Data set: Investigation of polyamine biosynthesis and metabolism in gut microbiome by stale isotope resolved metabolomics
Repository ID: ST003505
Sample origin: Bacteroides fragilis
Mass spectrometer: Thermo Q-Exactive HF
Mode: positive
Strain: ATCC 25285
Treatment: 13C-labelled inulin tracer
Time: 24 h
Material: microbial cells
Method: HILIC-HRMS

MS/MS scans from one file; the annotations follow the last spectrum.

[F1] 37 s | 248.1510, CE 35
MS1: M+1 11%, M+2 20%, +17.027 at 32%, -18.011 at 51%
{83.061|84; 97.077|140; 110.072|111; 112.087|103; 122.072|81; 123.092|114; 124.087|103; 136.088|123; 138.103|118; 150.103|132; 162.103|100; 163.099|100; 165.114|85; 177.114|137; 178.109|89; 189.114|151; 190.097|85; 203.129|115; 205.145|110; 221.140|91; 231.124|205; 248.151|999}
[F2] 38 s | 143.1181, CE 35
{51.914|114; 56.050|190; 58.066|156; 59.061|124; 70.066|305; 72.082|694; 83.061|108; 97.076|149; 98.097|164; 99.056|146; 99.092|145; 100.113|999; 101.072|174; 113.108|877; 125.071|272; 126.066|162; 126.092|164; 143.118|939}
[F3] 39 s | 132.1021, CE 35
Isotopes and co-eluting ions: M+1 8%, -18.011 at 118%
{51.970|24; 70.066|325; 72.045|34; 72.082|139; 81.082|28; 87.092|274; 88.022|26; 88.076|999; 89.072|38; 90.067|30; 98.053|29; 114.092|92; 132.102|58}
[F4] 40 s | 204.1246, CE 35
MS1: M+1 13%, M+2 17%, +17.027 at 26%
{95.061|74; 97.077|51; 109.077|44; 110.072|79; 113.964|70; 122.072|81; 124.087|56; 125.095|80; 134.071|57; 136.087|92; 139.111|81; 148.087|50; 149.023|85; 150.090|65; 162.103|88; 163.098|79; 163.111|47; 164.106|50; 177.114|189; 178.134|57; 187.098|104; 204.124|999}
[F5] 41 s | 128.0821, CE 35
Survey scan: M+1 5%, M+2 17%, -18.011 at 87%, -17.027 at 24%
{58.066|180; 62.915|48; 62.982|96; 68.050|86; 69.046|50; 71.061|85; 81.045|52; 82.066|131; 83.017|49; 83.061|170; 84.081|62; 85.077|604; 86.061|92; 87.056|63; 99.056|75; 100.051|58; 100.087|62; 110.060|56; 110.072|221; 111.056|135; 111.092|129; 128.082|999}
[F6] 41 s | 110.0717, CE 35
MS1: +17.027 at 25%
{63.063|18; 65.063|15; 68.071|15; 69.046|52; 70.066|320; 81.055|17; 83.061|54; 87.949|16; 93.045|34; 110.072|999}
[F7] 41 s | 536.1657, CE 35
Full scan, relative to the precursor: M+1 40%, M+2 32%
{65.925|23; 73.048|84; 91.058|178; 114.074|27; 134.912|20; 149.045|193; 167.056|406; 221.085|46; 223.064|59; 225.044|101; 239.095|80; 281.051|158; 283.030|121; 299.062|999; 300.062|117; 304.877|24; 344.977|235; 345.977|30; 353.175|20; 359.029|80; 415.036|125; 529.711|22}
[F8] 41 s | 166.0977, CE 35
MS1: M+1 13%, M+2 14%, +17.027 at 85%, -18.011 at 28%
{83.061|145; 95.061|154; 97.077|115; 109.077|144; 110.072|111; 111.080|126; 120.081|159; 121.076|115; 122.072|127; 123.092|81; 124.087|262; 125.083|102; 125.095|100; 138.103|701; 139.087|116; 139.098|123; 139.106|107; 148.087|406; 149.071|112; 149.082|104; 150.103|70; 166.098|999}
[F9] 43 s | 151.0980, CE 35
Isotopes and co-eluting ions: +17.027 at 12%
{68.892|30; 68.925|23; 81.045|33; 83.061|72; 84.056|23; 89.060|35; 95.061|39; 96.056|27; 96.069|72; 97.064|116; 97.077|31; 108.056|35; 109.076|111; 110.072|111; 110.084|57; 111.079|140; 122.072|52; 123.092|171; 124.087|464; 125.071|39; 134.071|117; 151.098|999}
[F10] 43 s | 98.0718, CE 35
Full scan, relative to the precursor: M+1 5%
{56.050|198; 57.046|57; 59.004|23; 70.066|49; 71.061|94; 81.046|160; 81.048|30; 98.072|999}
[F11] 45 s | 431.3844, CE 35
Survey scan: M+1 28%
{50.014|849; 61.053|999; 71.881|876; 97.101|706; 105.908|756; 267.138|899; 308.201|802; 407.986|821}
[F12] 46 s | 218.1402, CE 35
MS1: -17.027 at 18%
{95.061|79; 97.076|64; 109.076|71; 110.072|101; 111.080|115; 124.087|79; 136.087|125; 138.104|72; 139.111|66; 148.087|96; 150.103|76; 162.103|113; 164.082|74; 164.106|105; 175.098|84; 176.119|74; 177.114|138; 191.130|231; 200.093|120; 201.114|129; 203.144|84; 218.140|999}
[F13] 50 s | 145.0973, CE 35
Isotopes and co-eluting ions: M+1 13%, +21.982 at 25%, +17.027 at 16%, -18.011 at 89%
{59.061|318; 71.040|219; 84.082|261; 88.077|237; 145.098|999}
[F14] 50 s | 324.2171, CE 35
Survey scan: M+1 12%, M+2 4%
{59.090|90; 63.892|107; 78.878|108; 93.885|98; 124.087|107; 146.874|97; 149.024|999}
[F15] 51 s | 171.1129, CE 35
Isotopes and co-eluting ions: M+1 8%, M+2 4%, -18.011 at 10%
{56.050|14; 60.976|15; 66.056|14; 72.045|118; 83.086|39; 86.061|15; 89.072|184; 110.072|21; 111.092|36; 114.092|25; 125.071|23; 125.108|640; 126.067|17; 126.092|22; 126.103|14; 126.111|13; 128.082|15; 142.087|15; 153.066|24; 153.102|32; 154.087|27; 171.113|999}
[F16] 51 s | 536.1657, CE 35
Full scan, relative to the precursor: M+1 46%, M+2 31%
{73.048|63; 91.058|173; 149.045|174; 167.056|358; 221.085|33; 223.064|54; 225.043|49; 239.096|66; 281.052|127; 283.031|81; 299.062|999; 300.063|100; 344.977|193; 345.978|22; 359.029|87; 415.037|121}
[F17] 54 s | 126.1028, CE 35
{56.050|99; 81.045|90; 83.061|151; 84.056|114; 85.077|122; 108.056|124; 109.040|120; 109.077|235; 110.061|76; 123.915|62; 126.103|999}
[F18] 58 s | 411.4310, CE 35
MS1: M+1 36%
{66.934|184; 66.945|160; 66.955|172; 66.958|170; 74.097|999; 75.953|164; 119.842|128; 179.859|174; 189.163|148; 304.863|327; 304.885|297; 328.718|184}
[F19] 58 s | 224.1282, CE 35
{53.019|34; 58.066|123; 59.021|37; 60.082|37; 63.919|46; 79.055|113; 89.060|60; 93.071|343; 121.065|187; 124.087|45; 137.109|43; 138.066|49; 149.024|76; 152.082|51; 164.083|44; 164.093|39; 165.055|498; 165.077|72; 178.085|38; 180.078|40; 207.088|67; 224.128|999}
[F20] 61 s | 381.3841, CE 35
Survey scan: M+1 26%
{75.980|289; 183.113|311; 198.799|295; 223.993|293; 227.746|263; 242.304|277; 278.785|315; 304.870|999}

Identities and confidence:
F1 (248.1510): Formula only (level 4): ion C12H18N5O+; adduct uncertain.
Peaks:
83.061 C4H7N2+
97.077 C5H9N2+
110.072 C5H8N3+
112.087 C5H10N3+
122.072 C6H8N3+
123.092 C7H11N2+
124.087 C6H10N3+
136.088 C7H10N3+
138.103 C7H12N3+
150.103 C8H12N3+ (C4H6N2O lost)
162.103 C9H12N3+ (C3H6N2O lost)
163.099 C8H11N4+ (C4H7NO lost)
165.114 C8H13N4+ (C4H5NO lost)
178.109 C8H12N5+ (C4H6O lost)
189.114 C10H13N4+ (C2H5NO lost)
190.097 C10H12N3O+ (C2H6N2 lost)
203.129 C11H15N4+ (CH3NO lost)
205.145 C11H17N4+ (HNCO lost)
231.124 C12H15N4O+ (NH3 lost)
248.151 C12H18N5O+ (precursor)
F2 (143.1181): Composition C7H15N2O+; not identified further. (p = 0.93).
Peaks:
56.050 C3H6N+ (C4H9NO lost)
58.066 C3H8N+ (C4H7NO lost)
59.061 C2H7N2+ (C5H8O lost)
70.066 C4H8N+ (C3H7NO lost)
72.082 C4H10N+ (C3H5NO lost)
83.061 C4H7N2+ (C3H8O lost)
97.076 C5H9N2+ (C2H6O lost)
98.097 C6H12N+ (CH3NO lost)
99.056 C4H7N2O+ (C3H8 lost)
99.092 C5H11N2+ (C2H4O lost)
100.113 C6H14N+ (HNCO lost)
101.072 C4H9N2O+ (C3H6 lost)
113.108 C6H13N2+ (CH2O lost)
126.092 C7H12NO+ (NH3 lost)
143.118 C7H15N2O+ (precursor)
F3 (132.1021): Composition C6H14NO2+; not identified further.
Peaks:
70.066 C4H8N+ (C2H6O2 lost)
72.082 C4H10N+ (C2H4O2 lost)
88.076 C4H10NO+ (C2H4O lost)
114.092 C6H12NO+ (H2O lost)
132.102 C6H14NO2+ (precursor)
F4 (204.1246): Composition C10H14N5+; not identified further. (p = 1.00).
Peaks:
95.061 C5H7N2+
97.077 C5H9N2+
109.077 C6H9N2+ (C4H5N3 lost)
110.072 C5H8N3+ (C5H6N2 lost)
122.072 C6H8N3+ (C4H6N2 lost)
124.087 C6H10N3+ (C4H4N2 lost)
134.071 C7H8N3+ (C3H6N2 lost)
136.087 C7H10N3+ (C3H4N2 lost)
148.087 C8H10N3+ (C2H4N2 lost)
150.090 C7H10N4+•
162.103 C9H12N3+ (CH2N2 lost)
163.098 C8H11N4+ (C2H3N lost)
163.111 C9H13N3+•
164.106 C8H12N4+•
187.098 C10H11N4+ (NH3 lost)
204.124 C10H14N5+ (precursor)
F5 (128.0821): Composition C5H10N3O+; not identified further. (p = 0.98).
Peaks:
58.066 C3H8N+ (C2H2N2O lost)
68.050 C4H6N+ (CH4N2O lost)
69.046 C3H5N2+ (C2H5NO lost)
71.061 C3H7N2+ (C2H3NO lost)
81.045 C4H5N2+ (CH5NO lost)
83.061 C4H7N2+ (CH3NO lost)
85.077 C4H9N2+ (HNCO lost)
86.061 C4H8NO+ (CH2N2 lost)
87.056 C3H7N2O+ (C2H3N lost)
99.056 C4H7N2O+ (CH3N lost)
100.051 C3H6N3O+ (C2H4 lost)
100.087 C4H10N3+ (CO lost)
110.072 C5H8N3+ (H2O lost)
111.056 C5H7N2O+ (NH3 lost)
128.082 C5H10N3O+ (precursor)
F6 (110.0717): Likely formula C5H7N3 ([M+H]+, ion C5H8N3+).
Peaks:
69.046 C3H5N2+ (C2H3N lost)
70.066 C4H8N+ (CN2 lost)
83.061 C4H7N2+ (HCN lost)
93.045 C5H5N2+ (NH3 lost)
110.072 C5H8N3+ (precursor)
Ranked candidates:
1-methylpyrimidin-1-ium-4-amine, C[n+]1ccc(N)nc1 as [M+H]+ 0.06
3-methylpyrimidin-3-ium-4-amine, C[n+]1cnccc1N as [M+H]+ 0.06
2-methylpyrimidin-5-amine, Cc1ncc(N)cn1 as [M+H]+ 0.05
3,5-dimethylpyrazol-4-imine, CC1=NN=C(C)C1=N as [M+H]+ 0.03
3,4-diaminopyridine, N=c1cc[nH]cc1N as [M+H]+ 0.03
something else 0.77
F7 (536.1657): Not annotated.
F8 (166.0977): Best ion formula, uncertain: C8H12N3O+.
Peaks:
83.061 C4H7N2+ (C4H5NO lost)
95.061 C5H7N2+ (C3H5NO lost)
97.077 C5H9N2+ (C3H3NO lost)
109.077 C6H9N2+ (C2H3NO lost)
110.072 C5H8N3+ (C3H4O lost)
121.076 C7H9N2+ (CH3NO lost)
122.072 C6H8N3+ (C2H4O lost)
123.092 C7H11N2+ (HNCO lost)
124.087 C6H10N3+ (C2H2O lost)
138.103 C7H12N3+ (CO lost)
139.087 C7H11N2O+ (HCN lost)
148.087 C8H10N3+ (H2O lost)
149.071 C8H9N2O+ (NH3 lost)
166.098 C8H12N3O+ (precursor)
F9 (151.0980): Composition C7H11N4+; not identified further. (p = 0.99).
Peaks:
81.045 C4H5N2+ (C3H6N2 lost)
83.061 C4H7N2+ (C3H4N2 lost)
84.056 C3H6N3+ (C4H5N lost)
95.061 C5H7N2+ (C2H4N2 lost)
96.056 C4H6N3+ (C3H5N lost)
97.077 C5H9N2+ (C2H2N2 lost)
108.056 C5H6N3+ (C2H5N lost)
109.076 C6H9N2+ (CH2N2 lost)
110.072 C5H8N3+ (C2H3N lost)
122.072 C6H8N3+ (CH3N lost)
124.087 C6H10N3+ (HCN lost)
134.071 C7H8N3+ (NH3 lost)
151.098 C7H11N4+ (precursor)
F10 (98.0718): Likely formula C4H7N3 ([M+H]+, ion C4H8N3+). (p = 0.95).
Peaks:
56.050 C3H6N+ (CH2N2 lost)
57.046 C2H5N2+ (C2H3N lost)
71.061 C3H7N2+ (HCN lost)
81.046 C4H5N2+ (NH3 lost)
98.072 C4H8N3+ (precursor)
Ranked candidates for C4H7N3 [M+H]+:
5-methyl-1H-pyrazol-3-amine, Cc1cc(N)n[nH]1 0.23
something else 0.77
F11 (431.3844): Unknown.
F12 (218.1402): Best ion formula, uncertain: C11H16N5+.
Peaks:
95.061 C5H7N2+
97.076 C5H9N2+
109.076 C6H9N2+
110.072 C5H8N3+
124.087 C6H10N3+ (C5H6N2 lost)
136.087 C7H10N3+ (C4H6N2 lost)
138.104 C7H12N3+ (C4H4N2 lost)
148.087 C8H10N3+ (C3H6N2 lost)
150.103 C8H12N3+ (C3H4N2 lost)
162.103 C9H12N3+ (C2H4N2 lost)
164.106 C8H12N4+•
175.098 C9H11N4+ (C2H5N lost)
176.119 C10H14N3+ (CH2N2 lost)
191.130 C10H15N4+ (HCN lost)
201.114 C11H13N4+ (NH3 lost)
218.140 C11H16N5+ (precursor)
F13 (145.0973): Composition C6H13N2O2+; not identified further. (p = 0.98).
Peaks:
59.061 C2H7N2+ (C4H6O2 lost)
84.082 C5H10N+ (CH3NO2 lost)
88.077 C4H10NO+ (C2H3NO lost)
145.098 C6H13N2O2+ (precursor)
Ranked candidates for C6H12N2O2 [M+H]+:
4-Amino-1-piperidinecarboxylic acid, NC1CCN(C(=O)O)CC1 0.14
something else 0.86
F14 (324.2171): Composition C18H30NO4+; not identified further.
Peaks:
149.024 C8H5O3+
F15 (171.1129): Composition C8H15N2O2+; not identified further. (p = 0.99).
Peaks:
72.045 C3H6NO+ (C5H9NO lost)
83.086 C6H11+ (C2H4N2O2 lost)
89.072 C3H9N2O+ (C5H6O lost)
111.092 C6H11N2+ (C2H4O2 lost)
125.108 C7H13N2+ (CH2O2 lost)
153.102 C8H13N2O+ (H2O lost)
154.087 C8H12NO2+ (NH3 lost)
171.113 C8H15N2O2+ (precursor)
F16 (536.1657): No confident match or formula.
F17 (126.1028): Composition C6H12N3+; not identified further.
Peaks:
56.050 C3H6N+ (C3H6N2 lost)
81.045 C4H5N2+ (C2H7N lost)
83.061 C4H7N2+ (C2H5N lost)
84.056 C3H6N3+ (C3H6 lost)
85.077 C4H9N2+ (C2H3N lost)
109.077 C6H9N2+ (NH3 lost)
126.103 C6H12N3+ (precursor)
F18 (411.4310): Unassigned.
F19 (224.1282): Composition C12H18NO3+; not identified further. (p = 0.98).
Peaks:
58.066 C3H8N+
60.082 C3H10N+
79.055 C6H7+
93.071 C7H9+
121.065 C8H9O+
165.055 C9H9O3+ (C3H9N lost)
224.128 C12H18NO3+ (precursor)
F20 (381.3841): Unassigned.
